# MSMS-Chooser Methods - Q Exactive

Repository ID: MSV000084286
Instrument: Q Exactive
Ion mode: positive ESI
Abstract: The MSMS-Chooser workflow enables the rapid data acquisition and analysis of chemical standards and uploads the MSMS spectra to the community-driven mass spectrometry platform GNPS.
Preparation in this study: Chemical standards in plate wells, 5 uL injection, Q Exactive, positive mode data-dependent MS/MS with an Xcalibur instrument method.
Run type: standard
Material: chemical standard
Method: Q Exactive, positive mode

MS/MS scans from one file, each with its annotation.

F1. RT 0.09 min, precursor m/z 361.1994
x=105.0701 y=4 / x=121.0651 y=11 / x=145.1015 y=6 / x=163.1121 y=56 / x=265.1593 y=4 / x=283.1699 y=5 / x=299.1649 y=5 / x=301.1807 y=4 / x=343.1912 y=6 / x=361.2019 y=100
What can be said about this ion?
Putatively Cortisone (C21H28O5, [M+H]+): C12CCC(O)(C(=O)CO)C1(C)CC(=O)C1C2CCC2=CC(=O)CCC21C Isomers are not excluded. Class: Steroids and steroid derivatives.
Peak formulas, by exact mass: 361.2019 C21H29O5+ precursor; 343.1912 C21H27O4+ loss of H2O; 301.1807 C19H25O3+ (*C1(O)CCC2C3CCC4=CC(=O)CCC4(C)C3C(=O)CC21C); 299.1649 C19H23O3+ loss of C2H6O2; 283.1699 C19H23O2+ loss of C2H6O3; 265.1593 C19H21O+ loss of C2H8O4; 163.1121 C11H15O+; 145.1015 C11H13+; 121.0651 C8H9O+; 105.0701 C8H9+

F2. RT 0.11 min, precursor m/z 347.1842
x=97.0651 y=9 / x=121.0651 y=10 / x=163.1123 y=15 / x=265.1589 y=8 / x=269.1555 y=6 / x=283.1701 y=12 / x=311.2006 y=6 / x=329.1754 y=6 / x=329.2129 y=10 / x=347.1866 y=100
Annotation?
Ion formula C20H27O5+; adduct and structure open.
Peak formulas, by exact mass: 347.1866 C20H27O5+ precursor; 329.1754 C20H25O4+ loss of H2O; 283.1701 C19H23O2+ loss of CH2O2 + H2O; 269.1555 C18H21O2+ loss of C2H6O3; 265.1589 C19H21O+ loss of CH6O4; 163.1123 C11H15O+; 121.0651 C8H9O+; 97.0651 C6H9O+
Chance of each structure for C20H26O5 [M+H]+: CC12CCC(=O)C=C1CCC1C2C(=O)CC2(C)C1CCC2(O)C(=O)O (0.13); CC12CCC(=O)C=C1CCC1C2C(=O)C2(C)C1CCC2(O)C(=O)CO (0.06); something else (0.81)

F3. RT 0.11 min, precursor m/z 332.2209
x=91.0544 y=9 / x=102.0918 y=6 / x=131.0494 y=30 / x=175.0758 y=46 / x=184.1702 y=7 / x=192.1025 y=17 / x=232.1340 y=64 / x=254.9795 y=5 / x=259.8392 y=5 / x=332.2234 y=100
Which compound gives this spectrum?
Ion formula C20H30NO3+; adduct and structure open.
Peak formulas, by exact mass: 332.2234 C20H30NO3+ precursor; 232.1340 C14H18NO2+; 192.1025 C11H14NO2+; 184.1702 C11H22NO+; 175.0758 C11H11O2+; 131.0494 C9H7O+; 102.0918 C5H12NO+; 91.0544 C7H7+
